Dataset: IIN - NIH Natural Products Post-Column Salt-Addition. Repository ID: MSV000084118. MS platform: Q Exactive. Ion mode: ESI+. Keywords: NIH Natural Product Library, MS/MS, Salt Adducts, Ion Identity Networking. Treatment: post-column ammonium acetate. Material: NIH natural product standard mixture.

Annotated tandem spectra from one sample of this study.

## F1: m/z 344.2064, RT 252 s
114.0549: 100 (C5H8NO2+); 326.1957: 79 (C17H28NO5+ (loss of H2O)); 109.1011: 60 (C8H13+); 154.1225: 30 (C9H16NO+); 290.1745: 29 (C17H24NO3+ (loss of 3 H2O)); 152.0707: 24 (C8H10NO2+); 224.1643: 20 (C13H22NO2+); 137.0597: 19 (C8H9O2+); 180.0652: 17 (C9H10NO3+); 308.1860: 16 (C17H26NO4+ (loss of 2 H2O)); 142.0496: 16 (C6H8NO3+); 166.1223: 13 (C10H16NO+); 154.0864: 12 (C8H12NO2+); 111.1169: 11 (C8H15+); 109.0650: 10 (C7H9O+); 137.0961: 9 (C9H13O+); 198.0760: 9 (C9H12NO4+); 88.0757: 7 (C4H10NO+); 98.0599: 6 (C5H8NO+); 85.0283: 6 (C4H5O2+); 270.1701: 6 (C14H24NO4+ (loss of C3H6O2)); 172.0963: 5 (C8H14NO3+)
-> [M+H]+ of C17H29NO6. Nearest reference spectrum 3-hydroxy-6-[[(E)-3-hydroxy-2,4-dimethylhept-4-enoyl]amino]-2,4-dimethyl-5-oxohexanoic acid, C(CC)=C(C)C(O)C(C)C(=O)NCC(=O)C(C)C(O)C(C)C(=O)O; the fit is partial, so an isomer is as likely. Belongs to Hydroxy acids and derivatives.

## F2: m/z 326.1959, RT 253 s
114.0548: 100 (C5H8NO2+); 109.1010: 86 (C8H13+); 326.1957: 67 (C17H28NO5+ (precursor)); 154.1223: 38 (C9H16NO+); 290.1746: 35 (C17H24NO3+ (loss of 2 H2O)); 224.1642: 24 (C13H22NO2+); 308.1851: 23 (C17H26NO4+ (loss of H2O)); 152.0704: 23 (C8H10NO2+); 137.0595: 19 (C8H9O2+); 180.0652: 16 (C9H10NO3+); 142.0496: 15 (C6H8NO3+); 111.1166: 15 (C8H15+); 137.0959: 14 (C9H13O+); 166.1224: 14 (C10H16NO+); 154.0862: 13 (C8H12NO2+); 98.0599: 10 (C5H8NO+); 172.0966: 9 (C8H14NO3+); 109.0647: 9 (C7H9O+); 198.0757: 8 (C9H12NO4+); 88.0756: 7 (C4H10NO+); 173.0807: 6 (C8H13O4+); 155.0699: 6 (C8H11O3+)
-> Composition C17H28NO5+; not identified further. (p = 1.00)

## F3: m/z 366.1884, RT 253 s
366.1883: 100 (C17H29NNaO6+ (precursor)); 264.1566: 46 (C13H23NNaO3+); 166.0836: 10 (C7H13NNaO2+); 348.1770: 8 (C17H27NNaO5+ (loss of H2O)); 292.1512: 5 (C14H23NNaO4+ (loss of C3H6O2)); 268.1159: 5 (C11H19NNaO5+ (loss of C6H10O)); 304.1880: 4; 246.1461: 2 (C13H21NNaO2+); 125.0211: 2 (C4H6NaO3+); 250.1049: 2 (C11H17NNaO4+); 206.1156: 2 (C10H17NNaO2+); 110.0579: 2 (C4H9NNaO+)
-> Level 2: 3-hydroxy-6-[[(E)-3-hydroxy-2,4-dimethylhept-4-enoyl]amino]-2,4-dimethyl-5-oxohexanoic acid | C17H29NO6 | [M+Na]+ | CCC=C(C)C(O)C(C)C(=O)NCC(=O)C(C)C(O)C(C)C(=O)O Regioisomers cannot be ruled out by MS2.

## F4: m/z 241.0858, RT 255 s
241.0857: 100 (C15H13O3+ (precursor)); 137.0231: 36 (C7H5O3+); 131.0490: 24 (C9H7O+); 195.0806: 8 (C14H11O+ (loss of CH2O2)); 163.0390: 6 (C9H7O3+ (loss of C6H6)); 223.0755: 5 (C15H11O2+ (loss of H2O)); 226.0619: 5 (C14H10O3+•); 103.0541: 4 (C8H7+); 171.0804: 3 (C12H11O+ (loss of C3H2O2)); 104.9923: 2; 155.0853: 2 (C12H11+ (loss of C3H2O3)); 135.0443: 2 (C8H7O2+); 186.0443: 1; 199.0750: 1 (C13H11O2+ (loss of C2H2O)); 167.0848: 1 (C13H11+ (loss of C2H2O3)); 107.0491: 1 (C7H7O+); 181.1198: 1
-> Putatively 7-Hydroxyflavanone (C15H12O3, [M+H]+): C1(=O)CC(c2ccccc2)Oc2cc(O)ccc21 The isomer 2',4'-Dihydroxychalcone (O=C(C=Cc1ccccc1)c1ccc(O)cc1O) fits about as well.

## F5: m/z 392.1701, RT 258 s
137.0595: 100 (C8H9O2+); 233.0806: 29 (C13H13O4+); 189.0907: 23 (C12H13O2+); 149.0231: 21; 311.1274: 18 (C19H19O4+ (loss of CH7NO3)); 175.0751: 12 (C11H11O2+); 329.1378: 12 (C19H21O5+ (loss of CH5NO2)); 357.1334: 11 (C20H21O6+ (loss of H2O + NH3)); 150.0264: 11; 157.0644: 8 (C11H9O+); 174.0674: 7; 279.1014: 6 (C18H15O3+); 129.0697: 5 (C10H9+); 187.0756: 4 (C12H11O2+); 149.0597: 3 (C9H9O2+); 163.0750: 3 (C10H11O2+)
-> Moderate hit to Nortrachelogenin, COc1cc(CC2COC(=O)C2(O)Cc2ccc(O)c(OC)c2)ccc1O; C20H22O7 as [M+NH4]+. The formula is firmer than the structure. (Furanoid lignans)

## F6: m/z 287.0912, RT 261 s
121.0282: 100 (C7H5O2+ from *C(=O)c1ccc(O)cc1); 287.0909: 54 (C16H15O5+ (precursor)); 245.0807: 38 (C14H13O4+ (loss of C2H2O)); 107.0490: 23 (C7H7O+); 193.0492: 23 (C10H9O4+ from *C(=O)C=Cc1ccc(O)c(O)c1OC); 147.0438: 8 (C9H7O2+ coumaroyl acylium); 139.0386: 7 (C7H7O3+ from *c1ccc(O)c(O)c1OC); 269.0802: 6 (C16H13O4+ (loss of H2O)); 167.0336: 5 (C8H7O4+); 178.0257: 4
-> Putatively licochalcone B (C16H14O5, [M+H]+): COc1c(C=CC(=O)c2ccc(O)cc2)ccc(O)c1O

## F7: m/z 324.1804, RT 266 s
171.1166: 100 (C13H15+); 183.1167: 94 (C14H15+); 229.1223: 34 (C15H17O2+ (loss of C2H9NO3)); 211.1114: 22 (C15H15O+); 155.0854: 21 (C12H11+); 217.1222: 21 (C14H17O2+); 143.0854: 21 (C11H11+); 168.0932: 19 (C13H12+•); 181.1010: 17 (C14H13+); 199.1114: 15 (C14H15O+); 157.1010: 14 (C12H13+); 201.1271: 12 (C14H17O+); 173.1323: 12 (C13H17+); 131.0854: 10 (C10H11+); 81.0700: 9 (C6H9+); 149.0233: 9; 105.0699: 9 (C8H9+); 129.0699: 9 (C10H9+); 193.1007: 8 (C15H13+); 141.0698: 8 (C11H9+); 145.1013: 7 (C11H13+); 185.1322: 6 (C14H17+)
-> Perymeniolide, C17H22O5, [M+NH4]+, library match (level 2). SMILES C=C1C(=O)OC2C=C(COC(C)=O)CCC=C(CO)CCC12

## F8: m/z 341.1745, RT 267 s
193.0856: 100 (C11H13O3+); 167.0702: 83 (C9H11O3+); 107.0490: 59 (C7H7O+); 207.1013: 44 (C12H15O3+); 187.1116: 33 (C13H15O+); 341.1742: 32 (C21H25O4+ (precursor)); 133.0648: 20 (C9H9O+); 161.0594: 11 (C10H9O2+); 221.1168: 9 (C13H17O3+); 145.0646: 7 (C10H9O+); 147.0800: 6 (C10H11O+); 189.0908: 6 (C12H13O2+); 175.0744: 5 (C11H11O2+); 309.1486: 5 (C20H21O3+ (loss of CH4O)); 247.1320: 5 (C15H19O3+ (loss of C6H6O)); 121.0648: 5 (C8H9O+); 203.1063: 4; 235.1331: 3; 105.0690: 3
-> Composition C21H25O4+; not identified further. (p = 0.99)

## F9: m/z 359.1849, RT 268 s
167.0701: 100 (C9H11O3+); 107.0490: 73 (C7H7O+); 193.0857: 72 (C11H13O3+); 207.1010: 18 (C12H15O3+); 133.0646: 11 (C9H9O+); 187.1122: 10 (C13H15O+); 161.0599: 8 (C10H9O2+); 341.1747: 7 (C21H25O4+ (loss of H2O)); 221.1171: 5 (C13H17O3+); 145.0648: 5 (C10H9O+); 189.0905: 4; 105.0700: 3; 203.1065: 3
-> Composition C21H27O5+; not identified further. Likely class: Diarylheptanoids. (p = 1.00)

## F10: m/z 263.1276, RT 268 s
203.0700: 100 (C12H11O3+ (loss of C3H8O)); 245.1170: 63 (C15H17O3+ (loss of H2O)); 175.0751: 39 (C11H11O2+ (loss of C4H8O2)); 217.1222: 38 (C14H17O2+ (loss of CH2O2)); 263.1275: 33 (C15H19O4+ (precursor)); 189.1272: 13 (C13H17O+ (loss of C2H2O3)); 171.1167: 12 (C13H15+ (loss of C2H4O4)); 199.1114: 11 (C14H15O+ (loss of CH2O2 + H2O)); 131.0854: 9 (C10H11+); 227.1067: 7 (C15H15O2+ (loss of 2 H2O)); 145.1011: 4; 161.0595: 4; 147.0803: 3; 143.0851: 3; 183.1168: 3
-> Composition C15H19O4+; not identified further. (p = 1.00)

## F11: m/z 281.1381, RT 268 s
203.0699: 100 (C12H11O3+ (loss of C3H10O2)); 245.1169: 69 (C15H17O3+ (loss of 2 H2O)); 263.1274: 44 (C15H19O4+ (loss of H2O)); 217.1221: 39 (C14H17O2+ (loss of CH2O2 + H2O)); 175.0751: 32 (C11H11O2+); 189.1271: 12 (C13H17O+ (loss of C2H4O4)); 199.1114: 11 (C14H15O+ (loss of CH6O4)); 171.1165: 11 (C13H15+); 131.0854: 8 (C10H11+); 227.1063: 7 (C15H15O2+ (loss of 3 H2O)); 183.1165: 4; 173.1321: 3; 161.0594: 3; 145.1009: 3
-> Composition C15H21O5+; not identified further. Likely class: Prenol lipids. (p = 1.00)

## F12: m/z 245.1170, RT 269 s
245.1171: 100 (C15H17O3+ (precursor)); 203.0701: 47 (C12H11O3+ (loss of C3H6)); 180.9841: 45; 217.1223: 36 (C14H17O2+ (loss of CO)); 175.0753: 34 (C11H11O2+ (loss of C4H6O)); 84.9596: 31; 171.1166: 24 (C13H15+ (loss of C2H2O3)); 189.1273: 19 (C13H17O+ (loss of C2O2)); 199.1114: 19 (C14H15O+ (loss of CH2O2)); 162.9733: 15; 227.1062: 13 (C15H15O2+ (loss of H2O)); 131.0856: 13 (C10H11+); 161.0598: 7 (C10H9O2+ (loss of C5H8O)); 145.1012: 7 (C11H13+); 105.0696: 7 (C8H9+); 91.0541: 7 (C7H7+); 198.9940: 6; 129.0699: 6 (C10H9+); 147.0798: 6 (C10H11O+ (loss of C5H6O2)); 161.1312: 5; 143.0855: 5 (C11H11+); 183.1168: 5 (C14H15+ (loss of CH2O3))
-> Composition C15H17O3+; not identified further. (p = 0.98) Co-elutes with F10, which gives this ion as a fragment: possibly formed in the source.

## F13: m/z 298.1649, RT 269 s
263.1275: 100 (C15H19O4+ (loss of H2O + NH3)); 245.1169: 70 (C15H17O3+ (loss of 2 H2O + NH3)); 203.0700: 70 (C12H11O3+ (loss of C3H13NO2)); 217.1222: 29 (C14H17O2+ (loss of CH7NO3)); 175.0751: 13; 281.1379: 10 (C15H21O5+ (loss of NH3)); 112.0392: 8; 109.0648: 7 (C7H9O+); 189.1270: 6 (C13H17O+); 199.1117: 6 (C14H15O+ (loss of CH9NO4)); 227.1072: 5 (C15H15O2+ (loss of H9NO3)); 171.1163: 5 (C13H15+); 280.1904: 3
-> Ion C15H24NO5+, likely [M+NH4]+ of C15H20O5; structure open. (p = 0.99).
Ranked candidates for C15H20O5 [M+NH4]+: Koningic acid, CC(C)C1CCC2(CO2)C2C(=O)OCC(C(=O)O)=CC12 (0.12) | CC(C)C1CCC2=C(C(=O)OC2)C1C=C(CO)C(=O)O (0.04) | other (0.84)

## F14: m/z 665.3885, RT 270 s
113.0959: 100 (C7H13O+); 95.0854: 24 (C7H11+); 485.3272: 20 (C30H45O5+); 167.1065: 15 (C10H15O2+); 467.3175: 14; 149.0959: 13 (C10H13O+); 449.3038: 12; 123.0804: 9 (C8H11O+); 317.2102: 8 (C20H29O3+); 171.1168: 8 (C13H15+); 107.0855: 8 (C8H11+); 335.2209: 7 (C20H31O4+); 163.1112: 7 (C11H15O+); 175.1115: 6 (C12H15O+); 85.0285: 6 (C4H5O2+); 151.1113: 6 (C10H15O+); 139.1121: 6 (C9H15O+); 299.2010: 6 (C20H27O2+); 111.0437: 6 (C6H7O2+); 135.0797: 5 (C9H11O+); 97.1013: 5 (C7H13+); 121.1014: 5 (C9H13+)
-> Composition C36H57O11+; not identified further. Likely class: Steroids and steroid derivatives. (p = 1.00)

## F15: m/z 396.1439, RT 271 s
165.0546: 100 (C9H9O3+); 232.0968: 100 (C13H14NO3+); 214.0861: 16 (C13H12NO2+); 189.0783: 15 (C11H11NO2+•); 190.0861: 7 (C11H12NO2+)
-> Composition C22H22NO6+; not identified further. (p = 0.98)

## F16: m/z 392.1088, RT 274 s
375.0821: 100 (C17H15N2O8+ (loss of NH3)); 392.1086: 45 (C17H18N3O8+ (precursor)); 244.0477: 24 (C12H8N2O4+•); 328.0323: 23 (C15H8N2O7+•); 149.0233: 22 (C8H5O3+); 360.0828: 15 (C16H14N3O7+ (loss of CH4O)); 318.0481: 15 (C14H10N2O7+•); 361.0667: 13 (C16H13N2O8+ (loss of CH5N)); 150.0265: 12; 287.0664: 9 (C14H11N2O5+); 315.0612: 8 (C15H11N2O6+ (loss of C2H7NO2)); 343.0548: 7 (C16H11N2O7+ (loss of CH7NO)); 255.0405: 7 (C13H7N2O4+); 302.0521: 7; 259.0718: 6 (C13H11N2O4+); 272.0405: 6 (C10H10NO8+); 347.0877: 5 (C16H15N2O7+ (loss of CH3NO)); 360.0531: 5; 317.0777: 4; 319.0914: 4; 300.0382: 3; 333.0704: 3
-> Level 4: C17H18N3O8+.

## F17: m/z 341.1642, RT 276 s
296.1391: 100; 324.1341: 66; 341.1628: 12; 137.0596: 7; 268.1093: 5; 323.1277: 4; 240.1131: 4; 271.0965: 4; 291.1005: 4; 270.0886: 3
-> Not annotated.

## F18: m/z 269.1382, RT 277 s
125.0597: 100 (C7H9O2+); 111.0440: 94 (C6H7O2+); 223.1328: 82 (C13H19O3+ (loss of CH2O2)); 167.1066: 76 (C10H15O2+); 97.0648: 47 (C6H9O+); 209.1171: 44 (C12H17O3+ (loss of C2H4O2)); 171.0651: 37 (C8H11O4+ (loss of C6H10O)); 181.1221: 32 (C11H17O2+ (loss of C3H4O3)); 121.1012: 32 (C9H13+); 153.0546: 32 (C8H9O3+); 139.1117: 30 (C9H15O+); 241.1432: 17 (C13H21O4+ (loss of CO)); 137.0596: 13 (C8H9O2+); 83.0492: 13 (C5H7O+); 109.0648: 13 (C7H9O+); 227.1274: 11 (C12H19O4+ (loss of C2H2O)); 191.1064: 11 (C12H15O2+ (loss of C2H6O3)); 149.0959: 11 (C10H13O+); 123.1167: 10 (C9H15+); 163.1117: 10 (C11H15O+); 237.1119: 8 (C13H17O4+ (loss of CH4O)); 93.0699: 7 (C7H9+)
-> Composition C14H21O5+; not identified further. (p = 1.00)

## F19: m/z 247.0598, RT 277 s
145.0647: 100 (C10H9O+); 189.0544: 85 (C11H9O3+ (loss of C2H2O2)); 173.0596: 82 (C11H9O2+ (loss of C2H2O3)); 247.0599: 48 (C13H11O5+ (precursor)); 203.0702: 42 (C12H11O3+ (loss of CO2)); 201.0545: 26 (C12H9O3+ (loss of CH2O2)); 131.0488: 11 (C9H7O+); 117.0698: 10 (C9H9+); 229.0496: 10 (C13H9O4+ (loss of H2O)); 159.0445: 7 (C10H7O2+ (loss of C3H4O3)); 175.0391: 7 (C10H7O3+ (loss of C3H4O2)); 105.0698: 5; 161.0597: 4 (C10H9O2+ (loss of C3H2O3)); 115.0543: 4 (C9H7+); 191.0699: 4; 143.0490: 4
-> Composition C13H11O5+; not identified further. (p = 0.99)

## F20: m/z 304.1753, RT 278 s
269.1382: 100 (C14H21O5+ (loss of H2O + NH3)); 223.1328: 91 (C13H19O3+ (loss of CH7NO3)); 209.1171: 44 (C12H17O3+ (loss of C2H9NO3)); 241.1433: 43 (C13H21O4+ (loss of CH5NO2)); 125.0596: 41 (C7H9O2+); 167.1066: 32 (C10H15O2+); 171.0650: 29 (C8H11O4+ from *C(=O)CC1C(=O)OC(C)(O)C1C); 181.1221: 25 (C11H17O2+); 111.0440: 24 (C6H7O2+); 237.1121: 22 (C13H17O4+ (loss of CH9NO2)); 153.0545: 16 (C8H9O3+); 139.1116: 15 (C9H15O+); 255.1226: 15 (C13H19O5+ (loss of CH7NO)); 97.0647: 11; 227.1277: 10 (C12H19O4+ from *C(C)(CC)C(=O)CC1C(=O)OC(C)(O)C1C); 251.1280: 9 (C14H19O4+ (loss of 2 H2O + NH3)); 137.0596: 8 (C8H9O2+); 121.1011: 6 (C9H13+); 165.1270: 5 (C11H17O+); 163.1113: 5; 191.1067: 5 (C12H15O2+); 109.0647: 5 (C7H9O+)
-> Neutral formula C14H22O6 ([M+NH4]+); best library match methyl 2-ethyl-4-[(3R,4R,5S)-5-hydroxy-4,5-dimethyl-2-oxooxolan-3-yl]-2-methyl-3-oxobutanoate, SMILES CCC(C)(C(=O)CC1C(=O)OC(C)(O)C1C)C(=O)OC. Compound class: Fatty Acyls.

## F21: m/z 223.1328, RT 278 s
223.1328: 100 (C13H19O3+ (precursor)); 139.0753: 17 (C8H11O2+ (loss of C5H8O)); 164.1196: 11 (C11H16O+•); 149.0961: 10 (C10H13O+ (loss of C3H6O2)); 194.0937: 3 (C11H14O3+•); 149.0230: 3; 163.1114: 2 (C11H15O+ (loss of C2H4O2)); 116.9856: 1; 98.9753: 1; 134.9963: 1; 87.0438: 1 (C4H7O2+); 163.0748: 1 (C10H11O2+ (loss of C3H8O)); 164.9197: 1; 195.1019: 1 (C11H15O3+ (loss of C2H4)); 121.1007: 1 (C9H13+); 79.0544: 1; 181.1221: 1; 159.0150: 1; 107.0858: 1; 205.1207: 1
-> Ion formula probably C13H19O3+. (p = 0.74)

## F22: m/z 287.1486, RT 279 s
223.1328: 100 (C13H19O3+ (loss of CH2O2 + H2O)); 125.0597: 69 (C7H9O2+); 209.1172: 52 (C12H17O3+ (loss of C2H6O3)); 111.0440: 50 (C6H7O2+); 167.1066: 43 (C10H15O2+); 241.1433: 39 (C13H21O4+ (loss of CH2O2)); 171.0651: 34 (C8H11O4+ from *C(=O)CC1C(=O)OC(C)(O)C1C); 181.1222: 29 (C11H17O2+); 269.1382: 29; 97.0647: 25 (C6H9O+); 153.0546: 24 (C8H9O3+); 139.1116: 22 (C9H15O+); 237.1122: 18 (C13H17O4+ (loss of CH6O2)); 121.1012: 14 (C9H13+); 227.1280: 11 (C12H19O4+ from *C(C)(CC)C(=O)CC1C(=O)OC(C)(O)C1C); 255.1225: 11; 137.0598: 10 (C8H9O2+); 109.0646: 9 (C7H9O+); 163.1113: 8 (C11H15O+); 83.0492: 8 (C5H7O+); 251.1281: 7 (C14H19O4+ (loss of 2 H2O)); 191.1066: 7 (C12H15O2+ (loss of C2H8O4))
-> Level 2: methyl 2-ethyl-4-[(3R,4R,5S)-5-hydroxy-4,5-dimethyl-2-oxooxolan-3-yl]-2-methyl-3-oxobutanoate | C14H22O6 | [M+H]+ | CCC(C)(C(=O)CC1C(=O)OC(C)(O)C1C)C(=O)OC

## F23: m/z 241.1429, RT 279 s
125.0596: 100 (C7H9O2+); 97.0648: 89 (C6H9O+); 139.1116: 41 (C9H15O+); 223.1329: 24 (C13H19O3+ (loss of H2O)); 181.1223: 11 (C11H17O2+ (loss of C2H4O2)); 121.1011: 6 (C9H13+); 93.0699: 5 (C7H9+); 167.1070: 4 (C10H15O2+ (loss of C3H6O2)); 241.1426: 4 (C13H21O4+ (precursor)); 115.0755: 4 (C6H11O2+)
-> Composition C13H21O4+; not identified further. (p = 0.97)

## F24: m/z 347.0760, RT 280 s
347.0759: 100 (C17H15O8+ (precursor)); 317.0289: 40 (C15H9O8+ (loss of C2H6)); 332.0524: 19 (C16H12O8+•); 314.0417: 16 (C16H10O7+•)
-> Composition C17H15O8+; not identified further. Likely class: Flavonoids. (p = 1.00)

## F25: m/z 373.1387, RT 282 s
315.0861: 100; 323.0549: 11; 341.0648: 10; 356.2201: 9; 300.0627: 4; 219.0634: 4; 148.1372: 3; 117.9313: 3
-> No annotation.
